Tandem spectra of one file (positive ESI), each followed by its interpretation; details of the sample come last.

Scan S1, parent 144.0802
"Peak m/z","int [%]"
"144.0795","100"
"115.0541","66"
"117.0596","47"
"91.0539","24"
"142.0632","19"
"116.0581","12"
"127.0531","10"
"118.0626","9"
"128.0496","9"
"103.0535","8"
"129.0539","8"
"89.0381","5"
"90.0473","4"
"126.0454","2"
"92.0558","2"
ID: The ion is C10H10N+. (p = 1.00). Retention 1.1 min.
Annotated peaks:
m/z 89.0381 C7H5+
m/z 91.0539 C7H7+
m/z 103.0535 C8H7+
m/z 115.0541 C9H7+
m/z 128.0496 C9H6N+
m/z 144.0795 C10H10N+ (precursor)

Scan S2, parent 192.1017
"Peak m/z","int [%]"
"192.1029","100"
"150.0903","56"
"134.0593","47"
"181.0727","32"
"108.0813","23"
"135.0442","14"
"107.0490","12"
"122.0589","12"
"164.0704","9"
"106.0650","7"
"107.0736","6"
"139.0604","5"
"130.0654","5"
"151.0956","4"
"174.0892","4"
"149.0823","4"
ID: The ion is C11H14NO2+. Class: Pyridines and derivatives. (p = 1.00). Retention 2.6 min.
Annotated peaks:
m/z 106.0650 C7H8N+
m/z 107.0490 C7H7O+
m/z 107.0736 C7H9N+•
m/z 108.0813 C7H10N+
m/z 130.0654 C9H8N+
m/z 134.0593 C8H8NO+
m/z 135.0442 C8H7O2+
m/z 150.0903 C9H12NO+
m/z 164.0704 C9H10NO2+
m/z 192.1029 C11H14NO2+ (precursor)

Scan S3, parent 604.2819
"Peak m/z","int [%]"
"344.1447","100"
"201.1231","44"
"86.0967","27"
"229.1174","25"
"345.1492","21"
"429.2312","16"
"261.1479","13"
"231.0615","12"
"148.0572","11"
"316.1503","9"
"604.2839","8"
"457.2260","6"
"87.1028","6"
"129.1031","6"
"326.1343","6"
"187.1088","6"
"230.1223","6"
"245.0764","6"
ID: Ion C25H42N5O12+, likely [M+H]+ of C25H41N5O12; structure open. (p = 0.92). Retention 2.9 min.
Candidates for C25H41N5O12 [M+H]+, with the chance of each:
7% CCC(C)C(N)C(=O)NC(CC(=O)O)C(=O)NC(CC(=O)O)C(=O)NC(C(=O)NC(CCC(=O)O)C(=O)O)C(C)CC (in silico)
5% CCC(C)C(NC(=O)C(CC(=O)O)NC(=O)C(CC(=O)O)NC(=O)C(N)CC(C)C)C(=O)NC(CCC(=O)O)C(=O)O (in silico)
88% none of these
Annotated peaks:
m/z 86.0967 C5H12N+
m/z 129.1031 C6H13N2O+
m/z 201.1231 C9H17N2O3+
m/z 229.1174 C10H17N2O4+
m/z 231.0615 C8H11N2O6+
m/z 245.0764 C9H13N2O6+
m/z 261.1479 C16H21O3+
m/z 316.1503 C13H22N3O6+
m/z 326.1343 C14H20N3O6+
m/z 344.1447 C14H22N3O7+
m/z 457.2260 C19H37O12+
m/z 604.2839 C25H42N5O12+ (precursor)

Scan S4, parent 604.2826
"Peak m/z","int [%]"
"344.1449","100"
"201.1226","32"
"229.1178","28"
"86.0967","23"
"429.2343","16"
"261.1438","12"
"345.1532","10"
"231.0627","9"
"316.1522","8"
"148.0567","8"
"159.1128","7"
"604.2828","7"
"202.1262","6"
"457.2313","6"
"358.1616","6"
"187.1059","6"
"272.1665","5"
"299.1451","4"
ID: Ion C25H42N5O12+, likely [M+H]+ of C25H41N5O12; structure open. (p = 0.93). Retention 2.9 min.
Candidates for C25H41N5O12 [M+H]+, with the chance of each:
7% CCC(C)C(N)C(=O)NC(CC(=O)O)C(=O)NC(CC(=O)O)C(=O)NC(C(=O)NC(CCC(=O)O)C(=O)O)C(C)CC (in silico)
5% CCC(C)C(NC(=O)C(CC(=O)O)NC(=O)C(CC(=O)O)NC(=O)C(N)CC(C)C)C(=O)NC(CCC(=O)O)C(=O)O (in silico)
88% none of these
Annotated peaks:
m/z 86.0967 C5H12N+
m/z 159.1128 C7H15N2O2+
m/z 201.1226 C9H17N2O3+
m/z 229.1178 C10H17N2O4+
m/z 261.1438 C11H21N2O5+
m/z 299.1451 C10H23N2O8+
m/z 344.1449 C14H22N3O7+
m/z 345.1532 C16H25O8+
m/z 358.1616 C15H24N3O7+
m/z 604.2828 C25H42N5O12+ (precursor)

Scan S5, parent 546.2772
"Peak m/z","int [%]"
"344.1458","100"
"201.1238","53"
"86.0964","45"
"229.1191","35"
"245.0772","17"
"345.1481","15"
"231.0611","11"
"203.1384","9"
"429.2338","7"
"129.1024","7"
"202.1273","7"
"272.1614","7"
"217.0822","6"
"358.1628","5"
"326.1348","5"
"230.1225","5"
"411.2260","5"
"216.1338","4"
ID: Ion C23H40N5O10+, likely [M+H]+ of C23H39N5O10; structure open. (p = 0.98). Retention 3.1 min.
Annotated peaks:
m/z 86.0964 C5H12N+
m/z 129.1024 C6H13N2O+
m/z 201.1238 C9H17N2O3+
m/z 203.1384 C9H19N2O3+
m/z 216.1338 C9H18N3O3+
m/z 217.0822 C8H13N2O5+
m/z 229.1191 C10H17N2O4+
m/z 231.0611 C8H11N2O6+
m/z 245.0772 C9H13N2O6+
m/z 326.1348 C14H20N3O6+
m/z 344.1458 C14H22N3O7+
m/z 358.1628 C20H24NO5+
m/z 429.2338 C19H33N4O7+

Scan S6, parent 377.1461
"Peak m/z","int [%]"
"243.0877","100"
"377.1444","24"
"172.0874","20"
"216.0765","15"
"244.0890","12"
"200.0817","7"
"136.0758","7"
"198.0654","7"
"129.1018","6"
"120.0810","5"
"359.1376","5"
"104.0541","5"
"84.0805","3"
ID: [M+H]+ of C17H20N4O6: Riboflavin, Cc1cc2nc3c(=O)[nH]c(=O)nc-3n(CC(O)C(O)C(O)CO)c2cc1C. (p = 0.92). Retention 3.3 min.
Candidates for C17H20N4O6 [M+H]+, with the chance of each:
92% Riboflavin, Cc1cc2nc3c(=O)[nH]c(=O)nc-3n(CC(O)C(O)C(O)CO)c2cc1C
8% none of these
Annotated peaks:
m/z 120.0810 C8H10N+
m/z 129.1018 C6H13N2O+
m/z 136.0758 C8H10NO+
m/z 172.0874 C10H10N3+
m/z 198.0654 C11H8N3O+
m/z 200.0817 C11H10N3O+
m/z 216.0765 C11H10N3O2+
m/z 243.0877 C12H11N4O2+ (piece *n1c2nc(=O)[nH]c(=O)c-2nc2cc(C)c(C)cc21)
m/z 377.1444 C17H21N4O6+ (precursor)

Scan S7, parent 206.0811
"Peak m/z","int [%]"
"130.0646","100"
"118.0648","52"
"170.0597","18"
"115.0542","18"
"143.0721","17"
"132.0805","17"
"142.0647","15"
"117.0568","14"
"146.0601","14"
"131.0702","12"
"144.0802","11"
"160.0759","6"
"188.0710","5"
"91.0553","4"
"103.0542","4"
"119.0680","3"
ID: Indolelactic acid, C11H11NO3, [M+H]+, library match (level 2). SMILES O=C(O)C(O)Cc1c[nH]c2ccccc12. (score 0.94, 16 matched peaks). Retention 3.4 min.
Annotated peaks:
m/z 103.0542 C8H7+
m/z 115.0542 C9H7+
m/z 117.0568 C8H7N+•
m/z 118.0648 C8H8N+ (piece *c1c[nH]c2ccccc12)
m/z 130.0646 C9H8N+ indolylmethyl (quinolinium)
m/z 132.0805 C9H10N+ (piece *Cc1c[nH]c2ccccc12)
m/z 142.0647 C10H8N+
m/z 143.0721 C10H9N+•
m/z 144.0802 C10H10N+
m/z 146.0601 C9H8NO+
m/z 160.0759 C10H10NO+
m/z 170.0597 C11H8NO+
m/z 188.0710 C11H10NO2+

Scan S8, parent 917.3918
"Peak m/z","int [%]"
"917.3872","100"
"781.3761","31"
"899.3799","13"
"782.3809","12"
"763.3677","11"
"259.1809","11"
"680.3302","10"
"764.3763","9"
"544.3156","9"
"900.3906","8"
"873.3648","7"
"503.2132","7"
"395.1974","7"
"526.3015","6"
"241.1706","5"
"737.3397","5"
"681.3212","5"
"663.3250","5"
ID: Not annotated. Retention 3.9 min.

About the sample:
Source given for the study: food metagenome
Acquired on: maXis
Preparation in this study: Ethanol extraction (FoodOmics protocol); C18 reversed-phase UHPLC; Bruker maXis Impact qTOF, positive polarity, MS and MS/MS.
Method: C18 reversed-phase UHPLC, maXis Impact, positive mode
Material: turkey
Extract: ethanol
Project: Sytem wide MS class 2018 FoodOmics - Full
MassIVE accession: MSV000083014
